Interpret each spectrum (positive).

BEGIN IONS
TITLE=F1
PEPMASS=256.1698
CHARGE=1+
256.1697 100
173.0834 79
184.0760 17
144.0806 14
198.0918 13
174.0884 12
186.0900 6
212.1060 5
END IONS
Level 2: 2-(2-Heptenyl)-3-methyl-4-quinolinol | C17H21NO | [M+H]+ | CCCCC=CCc1[nH]c2ccccc2c(=O)c1C. (Organoheterocyclic compounds / Quinolines and derivatives). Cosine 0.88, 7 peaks. tR 651 s.
Peaks:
- 256.1697 C17H22NO+ (precursor)
- 212.1060 C14H14NO+ (C3H8 lost)
- 198.0918 C13H12NO+ (piece *C=CCc1[nH]c2ccccc2c(=O)c1C)
- 186.0900 C12H12NO+ (C5H10 lost)
- 184.0760 C12H10NO+ (C5H12 lost)
- 173.0834 C11H11NO+•
- 144.0806 C10H10N+ (C7H12O lost)

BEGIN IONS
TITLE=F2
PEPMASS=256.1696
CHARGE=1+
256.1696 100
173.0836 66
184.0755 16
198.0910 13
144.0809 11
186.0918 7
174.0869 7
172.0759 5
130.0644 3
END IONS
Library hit: 2-(2-Heptenyl)-3-methyl-4-quinolinol; C17H21NO; [M+H]+; CCCCC=CCc1[nH]c2ccccc2c(=O)c1C. Belongs to Organoheterocyclic compounds > Quinolines and derivatives. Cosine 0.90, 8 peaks. tR 666 s.
Peaks:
- 256.1696 C17H22NO+ (precursor)
- 198.0910 C13H12NO+ (piece *C=CCc1[nH]c2ccccc2c(=O)c1C)
- 186.0918 C12H12NO+ (C5H10 lost)
- 184.0755 C12H10NO+ (C5H12 lost)
- 173.0836 C11H11NO+•
- 172.0759 C11H10NO+ (piece *Cc1[nH]c2ccccc2c(=O)c1C)
- 144.0809 C10H10N+ (C7H12O lost)
- 130.0644 C9H8N+ (C8H14O lost)

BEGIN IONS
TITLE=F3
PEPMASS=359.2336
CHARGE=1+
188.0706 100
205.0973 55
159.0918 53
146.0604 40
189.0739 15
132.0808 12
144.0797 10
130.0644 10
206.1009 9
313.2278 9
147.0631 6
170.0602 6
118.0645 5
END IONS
C10:0 N-Acyl Tryptophan, C21H30N2O3, [M+H]+, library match (level 2). SMILES CCCCCCCCCC(=O)NC(Cc1c[nH]c2ccccc12)C(=O)O. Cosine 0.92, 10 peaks. tR 667 s.
Peaks:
- 313.2278 C20H29N2O+ (CH2O2 lost)
- 205.0973 C11H13N2O2+ (piece *NC(Cc1c[nH]c2ccccc12)C(=O)O)
- 188.0706 C11H10NO2+ (piece *C(Cc1c[nH]c2ccccc12)C(=O)O)
- 170.0602 C11H8NO+ (C10H23NO2 lost)
- 159.0918 C10H11N2+ tryptophan immonium
- 146.0604 C9H8NO+
- 144.0797 C10H10N+
- 132.0808 C9H10N+ (piece *Cc1c[nH]c2ccccc12)
- 130.0644 C9H8N+ indolylmethyl (quinolinium)
- 118.0645 C8H8N+ (piece *c1c[nH]c2ccccc12)

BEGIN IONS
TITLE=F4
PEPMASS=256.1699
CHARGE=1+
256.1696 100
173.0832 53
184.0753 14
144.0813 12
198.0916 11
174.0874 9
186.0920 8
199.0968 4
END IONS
The ion is C17H22NO+. Class: Quinolines and derivatives. tR 694 s.
Peaks:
- 256.1696 C17H22NO+ (precursor)
- 198.0916 C13H12NO+ (C4H10 lost)
- 186.0920 C12H12NO+ (C5H10 lost)
- 184.0753 C12H10NO+ (C5H12 lost)
- 173.0832 C11H11NO+•
- 144.0813 C10H10N+ (C7H12O lost)

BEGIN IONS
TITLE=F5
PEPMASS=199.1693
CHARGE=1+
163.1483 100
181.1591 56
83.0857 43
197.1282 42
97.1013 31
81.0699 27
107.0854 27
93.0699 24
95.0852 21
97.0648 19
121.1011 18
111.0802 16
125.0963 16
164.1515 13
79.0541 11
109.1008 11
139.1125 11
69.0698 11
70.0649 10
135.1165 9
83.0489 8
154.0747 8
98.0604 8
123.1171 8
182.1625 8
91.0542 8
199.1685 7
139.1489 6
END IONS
The ion is C12H23O2+. Class: Lactones. tR 698 s.
Peaks:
- 199.1685 C12H23O2+ (precursor)
- 181.1591 C12H21O+ (H2O lost)
- 163.1483 C12H19+ (2 H2O lost)
- 135.1165 C10H15+ (C2H8O2 lost)
- 125.0963 C8H13O+ (C4H10O lost)
- 123.1171 C9H15+ (C3H8O2 lost)
- 121.1011 C9H13+ (C3H10O2 lost)
- 111.0802 C7H11O+ (C5H12O lost)
- 109.1008 C8H13+ (C4H10O2 lost)
- 107.0854 C8H11+ (C4H12O2 lost)
- 97.1013 C7H13+ (C5H10O2 lost)
- 97.0648 C6H9O+ (C6H14O lost)
- 95.0852 C7H11+ (C5H12O2 lost)
- 93.0699 C7H9+ (C5H14O2 lost)
- 91.0542 C7H7+ (C5H16O2 lost)
- 83.0857 C6H11+ (C6H12O2 lost)
- 83.0489 C5H7O+ (C7H16O lost)
- 81.0699 C6H9+ (C6H14O2 lost)
- 79.0541 C6H7+ (C6H16O2 lost)
- 69.0698 C5H9+ (C7H14O2 lost)

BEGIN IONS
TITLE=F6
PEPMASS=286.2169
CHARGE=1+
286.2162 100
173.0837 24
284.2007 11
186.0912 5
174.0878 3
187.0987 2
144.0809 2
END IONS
Putatively HMNQ (C19H27NO, [M+H]+): C(CCCC)CCCCc1[nH]c2ccccc2c(=O)c1C. Belongs to Organoheterocyclic compounds > Quinolines and derivatives. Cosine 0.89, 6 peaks. tR 702 s.
Peaks:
- 286.2162 C19H28NO+ (precursor)
- 186.0912 C12H12NO+ (piece *CCc1[nH]c2ccccc2c(=O)c1C)
- 173.0837 C11H11NO+•
- 144.0809 C10H10N+ (C9H18O lost)

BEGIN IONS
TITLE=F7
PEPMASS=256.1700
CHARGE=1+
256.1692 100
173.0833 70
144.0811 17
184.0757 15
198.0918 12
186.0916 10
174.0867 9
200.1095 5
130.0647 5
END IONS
Putatively 2-(2-Heptenyl)-3-methyl-4-quinolinol (C17H21NO, [M+H]+): CCCCC=CCc1[nH]c2ccccc2c(=O)c1C. Class: Quinolines and derivatives. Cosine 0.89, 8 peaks. tR 710 s.
Peaks:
- 256.1692 C17H22NO+ (precursor)
- 198.0918 C13H12NO+ (piece *C=CCc1[nH]c2ccccc2c(=O)c1C)
- 186.0916 C12H12NO+ (C5H10 lost)
- 184.0757 C12H10NO+ (C5H12 lost)
- 173.0833 C11H11NO+•
- 144.0811 C10H10N+ (C7H12O lost)
- 130.0647 C9H8N+ (C8H14O lost)

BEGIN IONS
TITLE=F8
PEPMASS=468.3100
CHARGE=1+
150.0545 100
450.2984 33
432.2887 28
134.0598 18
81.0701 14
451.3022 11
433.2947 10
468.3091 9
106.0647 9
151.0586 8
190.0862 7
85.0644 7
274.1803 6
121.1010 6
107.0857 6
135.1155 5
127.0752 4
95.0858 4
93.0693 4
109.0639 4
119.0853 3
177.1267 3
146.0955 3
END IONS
Ion C29H42NO4+, likely [M+H]+ of C29H41NO4; structure open. Class: Prenol lipids. tR 787 s.
Peaks:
- 468.3091 C29H42NO4+ (precursor)
- 450.2984 C29H40NO3+ (H2O lost)
- 432.2887 C29H38NO2+ (2 H2O lost)
- 274.1803 C17H24NO2+ (C12H18O2 lost)
- 190.0862 C11H12NO2+
- 150.0545 C8H8NO2+
- 135.1155 C10H15+
- 134.0598 C8H8NO+
- 127.0752 C7H11O2+
- 121.1010 C9H13+
- 107.0857 C8H11+
- 106.0647 C7H8N+
- 85.0644 C5H9O+
- 81.0701 C6H9+
Candidates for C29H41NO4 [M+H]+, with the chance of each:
- Xanthomonic acid, CC(=CCCC(C)=CCc1cc(C(=O)O)ccc1N)CCC=C(C)CCC=C(C)CCC(=O)O 0.48
- something else 0.52

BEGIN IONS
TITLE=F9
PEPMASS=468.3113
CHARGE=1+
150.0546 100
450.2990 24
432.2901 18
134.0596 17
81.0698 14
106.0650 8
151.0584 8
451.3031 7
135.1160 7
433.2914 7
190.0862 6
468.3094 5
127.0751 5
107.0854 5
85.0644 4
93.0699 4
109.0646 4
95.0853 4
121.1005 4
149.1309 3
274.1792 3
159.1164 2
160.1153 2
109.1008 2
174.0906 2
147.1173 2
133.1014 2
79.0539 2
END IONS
The ion is C29H42NO4+. Class: Prenol lipids. tR 790 s.
Peaks:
- 468.3094 C29H42NO4+ (precursor)
- 450.2990 C29H40NO3+ (H2O lost)
- 432.2901 C29H38NO2+ (2 H2O lost)
- 190.0862 C11H12NO2+
- 150.0546 C8H8NO2+
- 135.1160 C10H15+
- 134.0596 C8H8NO+
- 127.0751 C7H11O2+
- 107.0854 C8H11+
- 106.0650 C7H8N+
- 93.0699 C7H9+
- 85.0644 C5H9O+
- 81.0698 C6H9+

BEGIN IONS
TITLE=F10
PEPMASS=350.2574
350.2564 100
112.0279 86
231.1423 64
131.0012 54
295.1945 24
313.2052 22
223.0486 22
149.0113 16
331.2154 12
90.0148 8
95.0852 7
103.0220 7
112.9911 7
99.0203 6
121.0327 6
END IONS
No annotation. tR 867 s.

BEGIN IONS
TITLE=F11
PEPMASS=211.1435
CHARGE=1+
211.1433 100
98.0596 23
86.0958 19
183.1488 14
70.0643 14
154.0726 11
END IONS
C11H18N2O2, [M+H]+: Cyclo(proline-leucine) or an isomer (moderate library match). O=C1C(CC(C)C)NC(=O)C2CCCN12. Class: Carboxylic acids and derivatives. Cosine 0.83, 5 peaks. tR 883 s.
Peaks:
- 211.1433 C11H19N2O2+ (precursor)
- 154.0726 C7H10N2O2+•
- 98.0596 C5H8NO+ (C6H11NO lost)
- 86.0958 C5H12N+ (C6H7NO2 lost)
- 70.0643 C4H8N+ (C7H11NO2 lost)

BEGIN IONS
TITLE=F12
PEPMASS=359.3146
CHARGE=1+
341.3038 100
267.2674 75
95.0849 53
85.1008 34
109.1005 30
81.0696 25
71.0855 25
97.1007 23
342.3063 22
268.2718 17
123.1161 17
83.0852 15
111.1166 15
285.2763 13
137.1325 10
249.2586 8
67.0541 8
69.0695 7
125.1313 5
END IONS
Level 3: C21H42O4 | [M+H]+ | MG 18:0 or isomer. (monoacylglycerol). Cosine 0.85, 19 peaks. tR 961 s.
Peaks:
- 341.3038 C21H41O3+ (H2O lost)
- 285.2763 C18H37O2+ (C3H6O2 lost)
- 267.2674 C18H35O+ (C3H8O3 lost)
- 137.1325 C10H17+
- 125.1313 C9H17+
- 123.1161 C9H15+
- 111.1166 C8H15+
- 109.1005 C8H13+
- 97.1007 C7H13+
- 95.0849 C7H11+
- 85.1008 C6H13+
- 83.0852 C6H11+
- 81.0696 C6H9+
- 71.0855 C5H11+
- 69.0695 C5H9+
- 67.0541 C5H7+

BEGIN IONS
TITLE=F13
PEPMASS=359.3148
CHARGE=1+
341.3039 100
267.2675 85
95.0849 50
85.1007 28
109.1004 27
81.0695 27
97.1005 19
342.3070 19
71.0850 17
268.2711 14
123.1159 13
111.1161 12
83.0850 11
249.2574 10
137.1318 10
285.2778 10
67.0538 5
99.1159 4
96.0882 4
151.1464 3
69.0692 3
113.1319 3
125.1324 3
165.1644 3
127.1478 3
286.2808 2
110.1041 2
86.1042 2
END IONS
Tentative: MG 18:0 (C21H42O4, [M+H]+). Class: monoacylglycerol. tR 974 s.
Peaks:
- 341.3039 C21H41O3+ (H2O lost)
- 285.2778 C18H37O2+ (C3H6O2 lost)
- 267.2675 C18H35O+ (C3H8O3 lost)
- 249.2574 C18H33+ (C3H10O4 lost)
- 165.1644 C12H21+ (C9H22O4 lost)
- 137.1318 C10H17+
- 125.1324 C9H17+
- 123.1159 C9H15+
- 111.1161 C8H15+
- 109.1004 C8H13+
- 99.1159 C7H15+
- 97.1005 C7H13+
- 95.0849 C7H11+
- 85.1007 C6H13+
- 83.0850 C6H11+
- 81.0695 C6H9+
- 71.0850 C5H11+
- 69.0692 C5H9+
- 67.0538 C5H7+

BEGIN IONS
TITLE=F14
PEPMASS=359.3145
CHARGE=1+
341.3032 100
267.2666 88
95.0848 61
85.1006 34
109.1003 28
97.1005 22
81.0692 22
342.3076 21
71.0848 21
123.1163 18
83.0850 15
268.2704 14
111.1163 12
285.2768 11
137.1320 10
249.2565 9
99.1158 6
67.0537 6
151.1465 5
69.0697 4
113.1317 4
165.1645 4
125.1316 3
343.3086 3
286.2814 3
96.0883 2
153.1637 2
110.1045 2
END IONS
Lipid MG 18:0 (C21H42O4, [M+H]+), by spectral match. Class: monoacylglycerol. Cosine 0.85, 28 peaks. tR 977 s.
Peaks:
- 341.3032 C21H41O3+ (H2O lost)
- 285.2768 C18H37O2+ (C3H6O2 lost)
- 267.2666 C18H35O+ (C3H8O3 lost)
- 249.2565 C18H33+ (C3H10O4 lost)
- 137.1320 C10H17+
- 125.1316 C9H17+
- 123.1163 C9H15+
- 111.1163 C8H15+
- 109.1003 C8H13+
- 99.1158 C7H15+
- 97.1005 C7H13+
- 95.0848 C7H11+
- 85.1006 C6H13+
- 83.0850 C6H11+
- 81.0692 C6H9+
- 71.0848 C5H11+
- 69.0697 C5H9+
- 67.0537 C5H7+

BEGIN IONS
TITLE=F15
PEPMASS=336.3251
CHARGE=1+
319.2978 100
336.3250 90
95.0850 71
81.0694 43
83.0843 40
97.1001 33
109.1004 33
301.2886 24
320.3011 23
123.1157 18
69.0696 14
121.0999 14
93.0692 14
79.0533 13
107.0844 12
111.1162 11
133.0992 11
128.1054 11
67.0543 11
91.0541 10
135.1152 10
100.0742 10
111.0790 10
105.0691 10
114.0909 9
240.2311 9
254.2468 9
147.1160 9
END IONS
The ion is C22H42NO+. tR 1004 s.
Peaks:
- 336.3250 C22H42NO+ (precursor)
- 319.2978 C22H39O+ (NH3 lost)
- 301.2886 C22H37+ (H2O + NH3 lost)
- 254.2468 C16H32NO+ (C6H10 lost)
- 240.2311 C15H30NO+ (C7H12 lost)
- 147.1160 C11H15+ (C11H27NO lost)
- 123.1157 C9H15+
- 121.0999 C9H13+
- 114.0909 C6H12NO+
- 111.1162 C8H15+
- 109.1004 C8H13+
- 107.0844 C8H11+
- 105.0691 C8H9+
- 97.1001 C7H13+
- 95.0850 C7H11+
- 93.0692 C7H9+
- 91.0541 C7H7+
- 83.0843 C6H11+
- 81.0694 C6H9+
- 79.0533 C6H7+
- 69.0696 C5H9+
- 67.0543 C5H7+

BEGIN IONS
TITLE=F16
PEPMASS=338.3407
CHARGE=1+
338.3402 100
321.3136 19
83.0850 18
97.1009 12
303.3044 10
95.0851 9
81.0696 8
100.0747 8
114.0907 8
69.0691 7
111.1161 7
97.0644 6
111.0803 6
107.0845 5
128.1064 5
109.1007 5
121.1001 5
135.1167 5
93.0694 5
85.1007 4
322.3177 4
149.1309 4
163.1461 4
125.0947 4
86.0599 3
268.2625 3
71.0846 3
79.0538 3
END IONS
Ion C22H44NO+, likely [M+H]+ of C22H43NO; structure open. Class: Fatty Acyls. tR 1067 s.
Peaks:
- 338.3402 C22H44NO+ (precursor)
- 321.3136 C22H41O+ (NH3 lost)
- 303.3044 C22H39+ (H2O + NH3 lost)
- 268.2625 C17H34NO+ (C5H10 lost)
- 135.1167 C10H15+
- 128.1064 C7H14NO+
- 125.0947 C8H13O+
- 121.1001 C9H13+
- 114.0907 C6H12NO+
- 111.1161 C8H15+
- 111.0803 C7H11O+
- 109.1007 C8H13+
- 107.0845 C8H11+
- 100.0747 C5H10NO+
- 97.1009 C7H13+
- 97.0644 C6H9O+
- 95.0851 C7H11+
- 93.0694 C7H9+
- 86.0599 C4H8NO+
- 85.1007 C6H13+
- 83.0850 C6H11+
- 81.0696 C6H9+
- 79.0538 C6H7+
- 71.0846 C5H11+
- 69.0691 C5H9+

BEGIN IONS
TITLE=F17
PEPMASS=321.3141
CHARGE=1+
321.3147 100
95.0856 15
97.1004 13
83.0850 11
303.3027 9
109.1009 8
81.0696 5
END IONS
The ion is C22H41O+. tR 1069 s.
Peaks:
- 321.3147 C22H41O+ (precursor)
- 303.3027 C22H39+ (H2O lost)
- 109.1009 C8H13+
- 97.1004 C7H13+
- 95.0856 C7H11+
- 83.0850 C6H11+
- 81.0696 C6H9+

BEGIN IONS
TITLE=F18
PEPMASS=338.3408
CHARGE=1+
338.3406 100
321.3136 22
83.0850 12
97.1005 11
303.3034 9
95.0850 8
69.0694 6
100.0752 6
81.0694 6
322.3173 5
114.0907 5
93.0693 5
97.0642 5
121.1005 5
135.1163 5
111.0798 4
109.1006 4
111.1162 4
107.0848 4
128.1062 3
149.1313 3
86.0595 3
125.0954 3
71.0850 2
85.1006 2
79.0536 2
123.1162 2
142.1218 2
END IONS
FA 22:1 amide, C22H43NO, [M+H]+ (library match). Compound class: fatty acid amide. tR 1070 s.
Peaks:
- 338.3406 C22H44NO+ (precursor)
- 321.3136 C22H41O+ (NH3 lost)
- 303.3034 C22H39+ (H2O + NH3 lost)
- 149.1313 C11H17+ (C11H27NO lost)
- 142.1218 C8H16NO+ (C14H28 lost)
- 135.1163 C10H15+
- 128.1062 C7H14NO+
- 125.0954 C8H13O+
- 123.1162 C9H15+
- 121.1005 C9H13+
- 114.0907 C6H12NO+
- 111.1162 C8H15+
- 111.0798 C7H11O+
- 109.1006 C8H13+
- 107.0848 C8H11+
- 100.0752 C5H10NO+
- 97.1005 C7H13+
- 97.0642 C6H9O+
- 95.0850 C7H11+
- 93.0693 C7H9+
- 86.0595 C4H8NO+
- 85.1006 C6H13+
- 83.0850 C6H11+
- 81.0694 C6H9+

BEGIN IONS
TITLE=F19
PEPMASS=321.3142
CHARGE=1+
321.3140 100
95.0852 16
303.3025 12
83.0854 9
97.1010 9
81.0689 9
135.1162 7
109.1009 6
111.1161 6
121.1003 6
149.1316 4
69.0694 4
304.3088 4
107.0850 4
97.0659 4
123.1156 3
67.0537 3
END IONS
The ion is C22H41O+. Class: Fatty Acyls. tR 1070 s.
Peaks:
- 321.3140 C22H41O+ (precursor)
- 303.3025 C22H39+ (H2O lost)
- 149.1316 C11H17+ (C11H24O lost)
- 135.1162 C10H15+ (C12H26O lost)
- 123.1156 C9H15+ (C13H26O lost)
- 121.1003 C9H13+
- 111.1161 C8H15+
- 109.1009 C8H13+
- 107.0850 C8H11+
- 97.1010 C7H13+
- 95.0852 C7H11+
- 83.0854 C6H11+
- 81.0689 C6H9+
- 69.0694 C5H9+
- 67.0537 C5H7+

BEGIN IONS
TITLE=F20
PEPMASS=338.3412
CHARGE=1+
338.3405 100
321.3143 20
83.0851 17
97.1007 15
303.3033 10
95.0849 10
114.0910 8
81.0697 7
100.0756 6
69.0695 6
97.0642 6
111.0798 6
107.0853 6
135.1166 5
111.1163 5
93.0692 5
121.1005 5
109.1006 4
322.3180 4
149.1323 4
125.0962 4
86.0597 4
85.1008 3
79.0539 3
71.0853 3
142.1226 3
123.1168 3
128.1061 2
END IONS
Ion C22H44NO+, likely [M+H]+ of C22H43NO; structure open. Class: Fatty Acyls. tR 1084 s.
Peaks:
- 338.3405 C22H44NO+ (precursor)
- 321.3143 C22H41O+ (NH3 lost)
- 303.3033 C22H39+ (H2O + NH3 lost)
- 149.1323 C11H17+ (C11H27NO lost)
- 142.1226 C8H16NO+ (C14H28 lost)
- 135.1166 C10H15+
- 128.1061 C7H14NO+
- 125.0962 C8H13O+
- 123.1168 C9H15+
- 121.1005 C9H13+
- 114.0910 C6H12NO+
- 111.1163 C8H15+
- 111.0798 C7H11O+
- 109.1006 C8H13+
- 107.0853 C8H11+
- 100.0756 C5H10NO+
- 97.1007 C7H13+
- 97.0642 C6H9O+
- 95.0849 C7H11+
- 93.0692 C7H9+
- 86.0597 C4H8NO+
- 85.1008 C6H13+
- 83.0851 C6H11+
- 81.0697 C6H9+
- 79.0539 C6H7+
- 71.0853 C5H11+
- 69.0695 C5H9+

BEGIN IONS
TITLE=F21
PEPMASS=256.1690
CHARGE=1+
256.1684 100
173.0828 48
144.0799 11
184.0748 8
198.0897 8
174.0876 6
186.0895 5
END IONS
The ion is C17H22NO+. Class: Quinolines and derivatives. tR 1181 s.
Peaks:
- 256.1684 C17H22NO+ (precursor)
- 198.0897 C13H12NO+ (C4H10 lost)
- 184.0748 C12H10NO+ (C5H12 lost)
- 173.0828 C11H11NO+•
- 144.0799 C10H10N+ (C7H12O lost)

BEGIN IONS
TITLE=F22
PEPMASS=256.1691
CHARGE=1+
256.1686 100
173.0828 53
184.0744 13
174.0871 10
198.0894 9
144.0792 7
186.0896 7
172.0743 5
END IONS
The ion is C17H22NO+. Class: Quinolines and derivatives. tR 1197 s.
Peaks:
- 256.1686 C17H22NO+ (precursor)
- 184.0744 C12H10NO+ (C5H12 lost)
- 173.0828 C11H11NO+•
- 172.0743 C11H10NO+ (C6H12 lost)

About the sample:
Source: Burkholderia
Instrument: impact
Time: 48 h
Extract: solid-phase extraction
Medium: LB
Data set: Burkholderia trimethoprim LB
Keywords: Burkholderia, Trimethoprim
